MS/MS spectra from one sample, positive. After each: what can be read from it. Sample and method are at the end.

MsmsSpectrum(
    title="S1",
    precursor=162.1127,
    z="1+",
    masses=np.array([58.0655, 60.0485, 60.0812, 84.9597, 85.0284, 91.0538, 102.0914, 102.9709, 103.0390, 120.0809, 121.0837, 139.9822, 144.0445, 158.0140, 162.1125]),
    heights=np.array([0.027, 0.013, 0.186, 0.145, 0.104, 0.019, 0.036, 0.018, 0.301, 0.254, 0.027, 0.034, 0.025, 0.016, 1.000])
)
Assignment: Composition C7H16NO3+; not identified further. Class: Organonitrogen compounds. Retention time: 29 s.
Peak formulas, by exact mass: 58.0655: C3H8N+ loss of C4H8O3; 60.0812: C3H10N+ loss of C4H6O3; 85.0284: C4H5O2+ loss of C3H11NO; 91.0538: C7H7+ loss of H9NO3; 102.0914: C5H12NO+ loss of C2H4O2; 103.0390: C4H7O3+ loss of C3H9N; 162.1125: C7H16NO3+ precursor

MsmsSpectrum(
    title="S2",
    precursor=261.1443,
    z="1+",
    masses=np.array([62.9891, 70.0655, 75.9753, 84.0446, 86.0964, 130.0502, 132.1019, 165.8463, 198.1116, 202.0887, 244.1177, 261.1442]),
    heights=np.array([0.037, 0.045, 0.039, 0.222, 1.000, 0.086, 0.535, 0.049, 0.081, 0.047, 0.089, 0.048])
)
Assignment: [M+H]+ of gamma-Glutamylleucine (C11H20N2O5); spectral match. CC(C)CC(NC(=O)CCC(N)C(=O)O)C(=O)O No standard was run, so an isomer is possible. Compound class: Carboxylic acids and derivatives. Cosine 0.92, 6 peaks. Retention time: 51 s.
Peak formulas, by exact mass: 84.0446: C4H6NO+ loss of C7H15NO4; 86.0964: C5H12N+ loss of C6H9NO5; 130.0502: C5H8NO3+ loss of C6H13NO2; 132.1019: C6H14NO2+ loss of C5H7NO3; 198.1116: C10H16NO3+ loss of CH5NO2; 244.1177: C11H18NO5+ loss of NH3; 261.1442: C11H21N2O5+ precursor

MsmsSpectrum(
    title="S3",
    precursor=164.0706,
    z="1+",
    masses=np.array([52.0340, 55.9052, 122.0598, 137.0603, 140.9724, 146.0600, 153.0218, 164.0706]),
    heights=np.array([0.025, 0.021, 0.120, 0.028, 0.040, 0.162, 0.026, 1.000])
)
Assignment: Composition C9H10NO2+; not identified further. Retention time: 75 s.
Peak formulas, by exact mass: 122.0598: C7H8NO+ loss of C2H2O; 137.0603: C8H9O2+ loss of HCN; 146.0600: C9H8NO+ loss of H2O; 164.0706: C9H10NO2+ precursor
Possible structures for C9H9NO2 [M+H]+ (probability): 7-Hydroxy-3,4-dihydrocarbostyril, O=C1CCc2ccc(O)cc2N1, p=0.06; O=C1CCc2cccc(O)c2N1, p=0.03; 5-hydroxy-3,4-dihydro-2(1h)-quinolinone, O=C1CCc2c(O)cccc2N1, p=0.03; none of these, p=0.88

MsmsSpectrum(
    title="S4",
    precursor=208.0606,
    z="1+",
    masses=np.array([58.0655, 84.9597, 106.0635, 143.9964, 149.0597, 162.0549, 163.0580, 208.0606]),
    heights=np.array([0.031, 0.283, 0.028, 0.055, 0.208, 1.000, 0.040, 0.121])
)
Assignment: Likely formula C10H9NO4 ([M+H]+, ion C10H10NO4+). Retention time: 119 s.
Peak formulas, by exact mass: 149.0597: C9H9O2+ loss of CHNO2; 162.0549: C9H8NO2+ loss of CH2O2; 208.0606: C10H10NO4+ precursor

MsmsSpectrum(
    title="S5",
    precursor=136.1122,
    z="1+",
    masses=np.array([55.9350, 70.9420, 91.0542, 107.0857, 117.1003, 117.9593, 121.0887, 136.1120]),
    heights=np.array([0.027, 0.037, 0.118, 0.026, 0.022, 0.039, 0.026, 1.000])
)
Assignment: Composition C9H14N+; not identified further. Retention time: 136 s.
Peak formulas, by exact mass: 91.0542: C7H7+ loss of C2H7N; 107.0857: C8H11+ loss of CH3N; 121.0887: C8H11N+•; 136.1120: C9H14N+ precursor

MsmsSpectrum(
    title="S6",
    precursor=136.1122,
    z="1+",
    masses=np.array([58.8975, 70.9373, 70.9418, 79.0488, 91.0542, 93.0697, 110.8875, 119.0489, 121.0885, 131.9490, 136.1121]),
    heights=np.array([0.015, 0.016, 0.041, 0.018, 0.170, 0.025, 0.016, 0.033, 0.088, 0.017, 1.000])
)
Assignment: Composition C9H14N+; not identified further. Retention time: 147 s.
Peak formulas, by exact mass: 91.0542: C7H7+ loss of C2H7N; 93.0697: C7H9+ loss of C2H5N; 121.0885: C8H11N+•; 136.1121: C9H14N+ precursor

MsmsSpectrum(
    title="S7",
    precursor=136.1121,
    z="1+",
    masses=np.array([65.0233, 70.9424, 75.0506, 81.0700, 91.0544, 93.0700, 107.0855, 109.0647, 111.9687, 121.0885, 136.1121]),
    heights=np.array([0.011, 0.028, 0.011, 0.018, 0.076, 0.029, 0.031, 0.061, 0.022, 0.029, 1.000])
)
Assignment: Composition C9H14N+; not identified further. Retention time: 201 s.
Peak formulas, by exact mass: 81.0700: C6H9+ loss of C3H5N; 91.0544: C7H7+ loss of C2H7N; 93.0700: C7H9+ loss of C2H5N; 107.0855: C8H11+ loss of CH3N; 121.0885: C8H11N+•; 136.1121: C9H14N+ precursor

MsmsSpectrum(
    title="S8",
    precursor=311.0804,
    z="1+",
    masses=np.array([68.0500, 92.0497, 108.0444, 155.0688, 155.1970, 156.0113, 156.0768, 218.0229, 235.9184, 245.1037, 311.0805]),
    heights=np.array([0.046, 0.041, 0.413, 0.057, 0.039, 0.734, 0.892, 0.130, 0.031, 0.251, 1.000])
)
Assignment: [M+H]+ of Sulfadimethoxine (C12H14N4O4S); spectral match. COc1cc(NS(=O)(=O)c2ccc(N)cc2)nc(OC)n1. Compound class: Benzene and substituted derivatives. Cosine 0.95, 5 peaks. Retention time: 228 s.
Peak formulas, by exact mass: 108.0444: C6H6NO+; 156.0113: C6H6NO2S+ (*S(=O)(=O)c1ccc(N)cc1); 156.0768: C6H10N3O2+ (*Nc1cc(OC)nc(OC)n1); 218.0229: C6H8N3O4S+ (*S(=O)(=O)Nc1cc(OC)nc(OC)n1); 245.1037: C12H13N4O2+ loss of H2O2S; 311.0805: C12H15N4O4S+ precursor

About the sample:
Sample origin: Rattus norvegicus
MS platform: Q Exactive
Material: cecum
Extract: 50% MeOH
Method: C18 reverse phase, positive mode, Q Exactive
Setting: site MI
Dataset: CMI - SEED - Cecum Metabolomics
